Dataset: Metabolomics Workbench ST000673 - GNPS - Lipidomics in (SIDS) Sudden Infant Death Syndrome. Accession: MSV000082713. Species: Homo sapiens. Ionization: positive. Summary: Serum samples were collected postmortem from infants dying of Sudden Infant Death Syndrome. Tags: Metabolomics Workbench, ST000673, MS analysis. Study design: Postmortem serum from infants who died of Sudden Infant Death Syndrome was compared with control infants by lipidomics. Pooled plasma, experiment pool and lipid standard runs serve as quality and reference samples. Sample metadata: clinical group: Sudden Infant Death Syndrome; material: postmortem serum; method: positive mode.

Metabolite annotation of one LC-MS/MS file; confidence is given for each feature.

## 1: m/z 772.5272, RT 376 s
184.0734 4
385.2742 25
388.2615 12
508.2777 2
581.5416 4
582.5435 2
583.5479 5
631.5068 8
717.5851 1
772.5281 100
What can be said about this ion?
The ion is C45H75NO7P+. Class: Glycerophospholipids. (p = 0.99).
Fragment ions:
772.5281: precursor
583.5479: C40H71O2+
184.0734: C5H15NO4P+

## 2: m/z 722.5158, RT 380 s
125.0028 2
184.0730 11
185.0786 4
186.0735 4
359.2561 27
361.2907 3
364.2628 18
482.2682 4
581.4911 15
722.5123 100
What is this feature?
The ion is C41H73NO7P+. Class: Glycerophospholipids. (p = 1.00).
Fragment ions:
722.5123: precursor
482.2682: C25H41NO6P+
361.2907: C27H37+
359.2561: C23H35O3+
184.0730: C5H15NO4P+

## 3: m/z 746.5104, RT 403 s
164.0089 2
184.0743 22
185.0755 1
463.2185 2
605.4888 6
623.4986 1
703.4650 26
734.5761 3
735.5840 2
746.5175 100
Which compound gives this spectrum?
Formula only (level 4): ion C43H73NO7P+; adduct uncertain.
Fragment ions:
746.5175: precursor
184.0743: C5H15NO4P+

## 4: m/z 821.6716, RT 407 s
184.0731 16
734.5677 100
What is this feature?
The ion is C45H94N2O8P+. Class: Glycerophospholipids. (p = 0.97).
Fragment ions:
734.5677: C40H81NO8P+ loss of C5H13N
184.0731: C5H15NO4P+

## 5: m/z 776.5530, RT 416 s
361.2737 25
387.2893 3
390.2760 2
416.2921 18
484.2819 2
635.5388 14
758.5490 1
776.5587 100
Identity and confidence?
Ion C45H79NO7P+, likely [M+H]+ of C45H78NO7P; structure open. Class: Glycerophospholipids. (p = 0.97).
Fragment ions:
776.5587: precursor
758.5490: C45H77NO6P+ loss of H2O
484.2819: C25H43NO6P+
416.2921: C22H43NO4P+
390.2760: C20H41NO4P+
387.2893: C25H39O3+
361.2737: C23H37O3+

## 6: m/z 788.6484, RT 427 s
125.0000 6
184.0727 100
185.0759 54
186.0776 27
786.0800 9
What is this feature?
[M+H]+ of PC O-37:1, C45H90NO7P (rule-based lipid annotation). Only the total of carbons and double bonds is known.
Fragment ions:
184.0727: C5H15NO4P+
125.0000: C2H6O4P+

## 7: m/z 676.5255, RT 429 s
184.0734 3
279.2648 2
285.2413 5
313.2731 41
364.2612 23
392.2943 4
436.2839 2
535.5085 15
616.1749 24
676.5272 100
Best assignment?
The ion is C37H75NO7P+. Class: Glycerophospholipids. (p = 0.96).
Fragment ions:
676.5272: precursor
535.5085: C35H67O3+
436.2839: C21H43NO6P+
392.2943: C20H43NO4P+
364.2612: C18H39NO4P+
313.2731: C19H37O3+
285.2413: C17H33O3+
184.0734: C5H15NO4P+

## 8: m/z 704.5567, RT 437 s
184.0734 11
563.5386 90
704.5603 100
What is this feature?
The ion is C39H79NO7P+. Class: Glycerophospholipids. (p = 0.99).
Fragment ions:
704.5603: precursor
563.5386: C37H71O3+
184.0734: C5H15NO4P+

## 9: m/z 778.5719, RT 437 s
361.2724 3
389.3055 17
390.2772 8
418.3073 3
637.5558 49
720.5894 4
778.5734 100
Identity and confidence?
Ion C45H81NO7P+, likely [M+H]+ of C45H80NO7P; structure open. Class: Glycerophospholipids. (p = 0.97).
Fragment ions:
778.5734: precursor
637.5558: C43H73O3+
418.3073: C22H45NO4P+
389.3055: C25H41O3+
361.2724: C23H37O3+

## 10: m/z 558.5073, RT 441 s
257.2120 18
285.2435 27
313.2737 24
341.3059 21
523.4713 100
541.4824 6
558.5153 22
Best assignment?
Lipid: DG 30:0 (C33H64O5, [M+NH4]+).
Fragment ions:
558.5153: precursor
541.4824: C33H65O5+ loss of NH3
523.4713: C33H63O4+ loss of H2O + NH3
341.3059: C21H41O3+
313.2737: C19H37O3+
285.2435: C17H33O3+
257.2120: C15H29O3+

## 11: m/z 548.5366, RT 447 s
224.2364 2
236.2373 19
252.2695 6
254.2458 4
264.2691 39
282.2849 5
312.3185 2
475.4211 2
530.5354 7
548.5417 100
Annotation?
The ion is C36H70NO2+. Class: Sphingolipids. (p = 1.00).
Fragment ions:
548.5417: precursor
264.2691: C18H34N+
252.2695: C17H34N+
236.2373: C16H30N+
224.2364: C15H30N+

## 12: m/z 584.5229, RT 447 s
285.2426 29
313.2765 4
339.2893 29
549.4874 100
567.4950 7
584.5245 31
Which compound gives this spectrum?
Fragments are those of a diacylglycerol. Mass fits DG 14:0_18:1, C35H66O5, as [M+NH4]+.
Fragment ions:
584.5245: precursor
567.4950: C35H67O5+ loss of NH3
549.4874: C35H65O4+ loss of H2O + NH3
339.2893: C21H39O3+
285.2426: C17H33O3+
